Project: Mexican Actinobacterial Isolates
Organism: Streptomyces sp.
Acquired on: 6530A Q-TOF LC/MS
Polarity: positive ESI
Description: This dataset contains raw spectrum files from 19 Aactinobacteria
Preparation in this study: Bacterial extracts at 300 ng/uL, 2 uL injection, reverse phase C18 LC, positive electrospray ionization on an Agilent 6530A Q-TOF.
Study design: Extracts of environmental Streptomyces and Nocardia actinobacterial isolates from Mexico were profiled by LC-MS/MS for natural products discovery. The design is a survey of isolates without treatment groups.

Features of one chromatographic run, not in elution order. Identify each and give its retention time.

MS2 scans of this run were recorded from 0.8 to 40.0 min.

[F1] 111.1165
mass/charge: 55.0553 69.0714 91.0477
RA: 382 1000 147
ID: Ion formula C8H15+; adduct and structure open. Retention time: 25.1 min.
Peaks:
  55.0553 = C4H7+
  69.0714 = C5H9+

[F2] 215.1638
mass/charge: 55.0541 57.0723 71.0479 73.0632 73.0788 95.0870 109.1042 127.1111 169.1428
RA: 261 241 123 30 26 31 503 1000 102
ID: Ion formula C12H23O3+; adduct and structure open. Retention time: 25.4 min.
Peaks:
  55.0541 = C4H7+
  71.0479 = C4H7O+
  127.1111 = C8H15O+

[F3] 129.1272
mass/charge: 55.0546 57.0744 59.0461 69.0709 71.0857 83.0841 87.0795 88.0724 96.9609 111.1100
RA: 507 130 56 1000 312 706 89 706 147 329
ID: Ion formula C8H17O+; adduct and structure open. Retention time: 24.7 min.
Peaks:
  55.0546 = C4H7+
  69.0709 = C5H9+
  71.0857 = C5H11+
  83.0841 = C6H11+
  87.0795 = C5H11O+

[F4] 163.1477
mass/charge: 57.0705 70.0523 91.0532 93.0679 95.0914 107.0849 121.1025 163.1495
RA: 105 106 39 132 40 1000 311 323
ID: Ion formula C12H19+; adduct and structure open. Retention time: 24.6 min.
Peaks:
  57.0705 = C4H9+
  93.0679 = C7H9+
  107.0849 = C8H11+
  121.1025 = C9H13+
  163.1495 = C12H19+ precursor

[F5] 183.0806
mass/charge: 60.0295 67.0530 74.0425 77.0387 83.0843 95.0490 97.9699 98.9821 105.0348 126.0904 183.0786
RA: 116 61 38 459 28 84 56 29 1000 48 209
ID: Ion formula C13H11O+; adduct and structure open. Retention time: 24.7 min.
Peaks:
  67.0530 = C5H7+
  77.0387 = C6H5+
  95.0490 = C6H7O+
  105.0348 = C7H5O+
  183.0786 = C13H11O+ precursor

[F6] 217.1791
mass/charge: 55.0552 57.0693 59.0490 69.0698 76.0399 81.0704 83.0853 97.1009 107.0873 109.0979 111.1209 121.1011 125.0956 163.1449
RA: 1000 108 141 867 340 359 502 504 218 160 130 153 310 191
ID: Ion C12H25O3+, likely [M+H]+ of C12H24O3; structure open. Retention time: 24.5 min.
Peaks:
  55.0552 = C4H7+
  57.0693 = C4H9+
  59.0490 = C3H7O+
  69.0698 = C5H9+
  81.0704 = C6H9+
  83.0853 = C6H11+
  97.1009 = C7H13+
  121.1011 = C9H13+

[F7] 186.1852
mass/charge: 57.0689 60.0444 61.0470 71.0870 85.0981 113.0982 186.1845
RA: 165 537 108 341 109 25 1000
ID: Ion C11H24NO+, likely [M+H]+ of C11H23NO; structure open. Retention time: 24.9 min.
Peaks:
  57.0689 = C4H9+
  60.0444 = C2H6NO+
  71.0870 = C5H11+
  186.1845 = C11H24NO+ precursor
